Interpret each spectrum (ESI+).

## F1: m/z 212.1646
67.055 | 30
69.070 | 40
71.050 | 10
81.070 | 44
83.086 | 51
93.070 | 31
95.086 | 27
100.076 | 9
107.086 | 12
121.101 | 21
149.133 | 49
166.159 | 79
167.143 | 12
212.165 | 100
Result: Ion formula C12H22NO2+; adduct and structure open. RT = 4.0 min.
Peak assignments: 212.165: C12H22NO2+ (precursor); 167.143: C11H19O+ (CH3NO lost); 166.159: C11H20N+ (CH2O2 lost); 149.133: C11H17+ (CH5NO2 lost); 121.101: C9H13+ (C3H9NO2 lost); 107.086: C8H11+ (C4H11NO2 lost); 100.076: C5H10NO+ (C7H12O lost); 95.086: C7H11+ (C5H11NO2 lost); 93.070: C7H9+ (C5H13NO2 lost); 83.086: C6H11+ (C6H11NO2 lost); 81.070: C6H9+ (C6H13NO2 lost); 71.050: C4H7O+ (C8H15NO lost); 69.070: C5H9+ (C7H13NO2 lost); 67.055: C5H7+ (C7H15NO2 lost)

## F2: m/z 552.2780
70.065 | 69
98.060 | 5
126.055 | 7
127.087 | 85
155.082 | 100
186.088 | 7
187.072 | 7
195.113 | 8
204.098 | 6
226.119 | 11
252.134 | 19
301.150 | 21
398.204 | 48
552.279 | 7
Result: C24H38N7O8+; most likely C24H37N7O8 as [M+H]+. No structure assigned. Class: Polypeptides. RT = 0.4 min.
Peak assignments: 552.279: C24H38N7O8+ (precursor); 398.204: C17H28N5O6+ (C7H10N2O2 lost); 301.150: C12H21N4O5+; 252.134: C12H18N3O3+; 226.119: C10H16N3O3+; 204.098: C7H14N3O4+; 195.113: C10H15N2O2+; 187.072: C7H11N2O4+; 186.088: C7H12N3O3+; 155.082: C7H11N2O2+; 127.087: C6H11N2O+; 126.055: C6H8NO2+; 98.060: C5H8NO+; 70.065: C4H8N+
Candidates for C24H37N7O8 [M+H]+, with the chance of each: NCC(=O)N1CCCC1C(=O)N1CCCC1C(=O)N1CCCC1C(=O)NC(CCC(N)=O)C(=O)NCC(=O)O (in silico) 0.22; not listed 0.78

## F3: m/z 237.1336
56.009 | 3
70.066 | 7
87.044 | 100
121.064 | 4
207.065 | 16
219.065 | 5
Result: C10H21O6+; most likely C10H20O6 as [M+H]+. No structure assigned. RT = 2.0 min.
Peak assignments: 121.064: C8H9O+ (C2H12O5 lost); 87.044: C4H7O2+ (C6H14O4 lost)
Candidates for C10H20O6 [M+H]+, with the chance of each: 2-[2-[2-(2-hydroxyethoxy)ethoxy]ethoxy]ethyl acetate, CC(=O)OCCOCCOCCOCCO (in silico) 0.23; not listed 0.77

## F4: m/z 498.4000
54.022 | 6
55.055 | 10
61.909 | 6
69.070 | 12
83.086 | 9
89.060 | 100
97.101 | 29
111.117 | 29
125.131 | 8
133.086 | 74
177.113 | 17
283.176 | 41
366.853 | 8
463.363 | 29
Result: C25H56NO8+; most likely C25H52O8 as [M+NH4]+. No structure assigned. RT = 5.3 min.
Peak assignments: 463.363: C25H51O7+ (H2O + NH3 lost); 283.176: C12H27O7+; 177.113: C8H17O4+; 133.086: C6H13O3+; 111.117: C8H15+; 97.101: C7H13+; 89.060: C4H9O2+; 83.086: C6H11+; 69.070: C5H9+; 55.055: C4H7+
Candidates for C25H52O8 [M+NH4]+, with the chance of each: CCCCCCCCCCCC(O)COCCOCCOCCOCCOCCOCCO (in silico) 0.08; CCCCCCCCCCC(O)CCOCCOCCOCCOCCOCCOCCO (in silico) 0.05; not listed 0.87

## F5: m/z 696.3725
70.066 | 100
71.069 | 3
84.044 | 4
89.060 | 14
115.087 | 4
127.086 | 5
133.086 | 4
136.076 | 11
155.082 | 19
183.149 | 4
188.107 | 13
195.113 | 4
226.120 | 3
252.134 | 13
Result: Ion formula C35H50N7O8+; adduct and structure open. RT = 3.6 min.
Peak assignments: 252.134: C12H18N3O3+; 195.113: C10H15N2O2+; 188.107: C12H14NO+; 183.149: C10H19N2O+; 155.082: C7H11N2O2+; 136.076: C8H10NO+; 127.086: C6H11N2O+; 115.087: C5H11N2O+; 84.044: C4H6NO+; 70.066: C4H8N+

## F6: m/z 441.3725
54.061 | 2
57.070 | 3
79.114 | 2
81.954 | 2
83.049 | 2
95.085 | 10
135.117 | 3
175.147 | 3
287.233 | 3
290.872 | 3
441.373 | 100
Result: Ion formula C30H49O2+; adduct and structure open. RT = 8.8 min.
Peak assignments: 441.373: C30H49O2+ (precursor); 175.147: C13H19+; 135.117: C10H15+; 95.085: C7H11+; 83.049: C5H7O+; 57.070: C4H9+
Candidates, with the chance of each: ocotillone, CC(C)(O)C1CCC(C)(C2CCC3(C)C2CCC2C4(C)CCC(=O)C(C)(C)C4CCC23C)O1 as [M+H-H2O]+ 0.14; CCC(CCC(C)C1CCC2C3CC(=O)C4=CC(OC)=CCC4(C)C3CCC12C)C(C)C as [M+H]+ 0.08; CC(C)CCCC(C)C1CCC2C3CC=C4CC(C(=O)CC=O)CCC4(C)C3CCC12C as [M+H]+ 0.03; not listed 0.75

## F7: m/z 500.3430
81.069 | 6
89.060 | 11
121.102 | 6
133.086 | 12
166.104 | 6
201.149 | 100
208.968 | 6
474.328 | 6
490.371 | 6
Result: C23H50NO10+; most likely C23H46O10 as [M+NH4]+. No structure assigned. RT = 4.1 min.
Peak assignments: 201.149: C11H21O3+; 133.086: C6H13O3+; 121.102: C9H13+; 89.060: C4H9O2+; 81.069: C6H9+
Candidates for C23H46O10 [M+NH4]+, with the chance of each: O=C(CCCCCCCCO)OCCOCCOCCOCCOCCOCCOCCO (in silico) 0.19; not listed 0.81

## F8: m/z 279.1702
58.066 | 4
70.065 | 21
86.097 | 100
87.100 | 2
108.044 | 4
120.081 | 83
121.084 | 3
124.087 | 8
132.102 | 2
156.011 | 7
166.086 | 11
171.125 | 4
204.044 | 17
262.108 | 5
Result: Formula C15H22N2O3, ion [M+H]+. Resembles H-Leu-Phe-OH (CC(C)CC(N)C(=O)NC(Cc1ccccc1)C(=O)O) but not peak for peak; possibly an isomer. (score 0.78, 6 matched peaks). RT = 2.7 min.
Peak assignments: 166.086: C9H12NO2+ (C6H11NO lost); 132.102: C6H14NO2+ (C9H9NO lost); 120.081: C8H10N+ (C7H13NO3 lost); 86.097: C5H12N+ (C10H11NO3 lost); 70.065: C4H8N+

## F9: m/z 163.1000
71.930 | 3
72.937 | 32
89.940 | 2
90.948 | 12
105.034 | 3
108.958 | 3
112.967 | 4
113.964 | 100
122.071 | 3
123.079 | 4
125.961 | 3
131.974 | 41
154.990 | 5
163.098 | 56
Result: Unknown. RT = 8.1 min

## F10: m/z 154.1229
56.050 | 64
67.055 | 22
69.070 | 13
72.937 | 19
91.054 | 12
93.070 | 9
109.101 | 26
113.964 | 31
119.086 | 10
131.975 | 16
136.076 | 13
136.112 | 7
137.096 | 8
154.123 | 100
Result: Ion formula C9H16NO+; adduct and structure open. RT = 2.6 min.
Peak assignments: 154.123: C9H16NO+ (precursor); 137.096: C9H13O+ (NH3 lost); 136.112: C9H14N+ (H2O lost); 119.086: C9H11+ (H2O + NH3 lost); 109.101: C8H13+ (CH3NO lost); 93.070: C7H9+ (C2H7NO lost); 91.054: C7H7+ (C2H9NO lost); 69.070: C5H9+ (C4H7NO lost); 67.055: C5H7+ (C4H9NO lost); 56.050: C3H6N+ (C6H10O lost)

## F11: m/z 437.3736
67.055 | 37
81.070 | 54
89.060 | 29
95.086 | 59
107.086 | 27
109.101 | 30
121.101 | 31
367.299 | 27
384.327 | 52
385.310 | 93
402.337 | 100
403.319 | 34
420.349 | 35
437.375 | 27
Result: Best formula C26H48N2O3 as [M+H]+; not identified further. RT = 6.4 min.
Peak assignments: 437.375: C26H49N2O3+ (precursor); 420.349: C26H46NO3+ (NH3 lost); 402.337: C26H44NO2+ (H2O + NH3 lost); 384.327: C26H42NO+ (2 H2O + NH3 lost); 121.101: C9H13+; 109.101: C8H13+; 107.086: C8H11+; 95.086: C7H11+; 81.070: C6H9+; 67.055: C5H7+

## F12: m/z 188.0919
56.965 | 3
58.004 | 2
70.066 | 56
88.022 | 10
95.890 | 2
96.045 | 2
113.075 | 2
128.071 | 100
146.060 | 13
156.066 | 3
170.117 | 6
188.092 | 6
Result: C8H14NO4+; most likely C8H13NO4 as [M+H]+. No structure assigned. RT = 0.8 min.
Peak assignments: 188.092: C8H14NO4+ (precursor); 128.071: C6H10NO2+ (C2H4O2 lost); 70.066: C4H8N+ (C4H6O4 lost)
Candidates for C8H13NO4 [M+H]+, with the chance of each: methyl 1-(2-hydroxyacetyl)pyrrolidine-2-carboxylate, COC(=O)C1CCCN1C(=O)CO 0.14; not listed 0.86

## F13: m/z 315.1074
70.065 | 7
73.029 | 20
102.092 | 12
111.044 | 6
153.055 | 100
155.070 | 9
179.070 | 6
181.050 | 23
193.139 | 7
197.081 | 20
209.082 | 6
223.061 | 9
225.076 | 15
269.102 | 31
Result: Tentative composition C14H19O8+. RT = 2.4 min.
Peak assignments: 269.102: C13H17O6+ (CH2O2 lost); 225.076: C11H13O5+ (C3H6O3 lost); 223.061: C11H11O5+ (C3H8O3 lost); 209.082: C11H13O4+ (C3H6O4 lost); 197.081: C10H13O4+ (C4H6O4 lost); 181.050: C9H9O4+ (C5H10O4 lost); 179.070: C10H11O3+ (C4H8O5 lost); 155.070: C8H11O3+ (C6H8O5 lost); 153.055: C8H9O3+ (C6H10O5 lost); 111.044: C6H7O2+; 73.029: C3H5O2+

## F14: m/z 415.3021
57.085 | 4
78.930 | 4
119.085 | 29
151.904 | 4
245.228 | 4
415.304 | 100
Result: No confident match or formula. RT = 6.5 min

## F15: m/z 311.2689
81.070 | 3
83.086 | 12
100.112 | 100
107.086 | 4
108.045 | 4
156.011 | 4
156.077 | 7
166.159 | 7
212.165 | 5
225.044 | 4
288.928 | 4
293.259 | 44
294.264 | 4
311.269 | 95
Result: Ion formula C18H35N2O2+; adduct and structure open. RT = 4.2 min.
Peak assignments: 311.269: C18H35N2O2+ (precursor); 293.259: C18H33N2O+ (H2O lost); 212.165: C12H22NO2+ (C6H13N lost); 166.159: C11H20N+ (C7H15NO2 lost); 108.045: C6H6NO+; 107.086: C8H11+; 100.112: C6H14N+; 83.086: C6H11+

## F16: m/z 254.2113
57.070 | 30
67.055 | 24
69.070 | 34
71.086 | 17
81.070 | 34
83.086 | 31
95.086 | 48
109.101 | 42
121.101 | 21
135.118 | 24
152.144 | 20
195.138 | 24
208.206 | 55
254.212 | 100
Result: Ion formula C15H28NO2+; adduct and structure open. RT = 5.0 min.
Peak assignments: 254.212: C15H28NO2+ (precursor); 208.206: C14H26N+ (CH2O2 lost); 195.138: C12H19O2+ (C3H9N lost); 152.144: C10H18N+ (C5H10O2 lost); 135.118: C10H15+ (C5H13NO2 lost); 121.101: C9H13+ (C6H15NO2 lost); 109.101: C8H13+ (C7H15NO2 lost); 95.086: C7H11+ (C8H17NO2 lost); 83.086: C6H11+ (C9H17NO2 lost); 81.070: C6H9+ (C9H19NO2 lost); 71.086: C5H11+ (C10H17NO2 lost); 69.070: C5H9+ (C10H19NO2 lost); 67.055: C5H7+ (C10H21NO2 lost); 57.070: C4H9+ (C11H19NO2 lost)

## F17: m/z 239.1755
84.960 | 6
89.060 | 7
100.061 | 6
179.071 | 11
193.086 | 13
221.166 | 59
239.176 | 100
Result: Ion formula C13H23N2O2+; adduct and structure open. RT = 3.0 min.
Peak assignments: 239.176: C13H23N2O2+ (precursor); 221.166: C13H21N2O+ (H2O lost)

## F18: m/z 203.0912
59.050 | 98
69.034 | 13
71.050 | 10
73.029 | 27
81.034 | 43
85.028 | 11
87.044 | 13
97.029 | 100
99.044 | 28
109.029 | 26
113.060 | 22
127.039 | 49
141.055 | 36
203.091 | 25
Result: Ion formula C9H15O5+; adduct and structure open. RT = 4.7 min.
Peak assignments: 203.091: C9H15O5+ (precursor); 141.055: C7H9O3+ (C2H6O2 lost); 127.039: C6H7O3+ (C3H8O2 lost); 113.060: C6H9O2+ (C3H6O3 lost); 109.029: C6H5O2+ (C3H10O3 lost); 99.044: C5H7O2+ (C4H8O3 lost); 97.029: C5H5O2+ (C4H10O3 lost); 87.044: C4H7O2+ (C5H8O3 lost); 85.028: C4H5O2+ (C5H10O3 lost); 81.034: C5H5O+ (C4H10O4 lost); 73.029: C3H5O2+ (C6H10O3 lost); 71.050: C4H7O+ (C5H8O4 lost); 69.034: C4H5O+ (C5H10O4 lost); 59.050: C3H7O+ (C6H8O4 lost)

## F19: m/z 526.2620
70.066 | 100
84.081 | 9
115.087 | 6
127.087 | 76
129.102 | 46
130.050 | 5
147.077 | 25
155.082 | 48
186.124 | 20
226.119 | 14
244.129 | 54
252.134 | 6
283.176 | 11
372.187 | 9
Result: C22H36N7O8+; most likely C22H35N7O8 as [M+H]+. No structure assigned. RT = 0.3 min.
Peak assignments: 372.187: C15H26N5O6+ (C7H10N2O2 lost); 252.134: C12H18N3O3+; 244.129: C10H18N3O4+; 226.119: C10H16N3O3+; 186.124: C8H16N3O2+; 155.082: C7H11N2O2+; 147.077: C5H11N2O3+; 130.050: C5H8NO3+; 129.102: C6H13N2O+; 127.087: C6H11N2O+; 115.087: C5H11N2O+; 84.081: C5H10N+; 70.066: C4H8N+
Candidates for C22H35N7O8 [M+H]+, with the chance of each: NCC(=O)N1CCCC1C(=O)N1CCCC1C(=O)NC(CCC(N)=O)C(=O)NC(CCC(N)=O)C(=O)O (in silico) 0.22; not listed 0.78

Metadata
Organism or sample type: Homo sapiens
Mass spectrometer: Q Exactive
Preparation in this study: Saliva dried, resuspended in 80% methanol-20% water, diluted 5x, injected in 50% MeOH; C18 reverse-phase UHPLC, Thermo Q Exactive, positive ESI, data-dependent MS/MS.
Time: 12:00 h
Extract: 80% methanol
Material: saliva
Study: SEED - Saliva Dataset
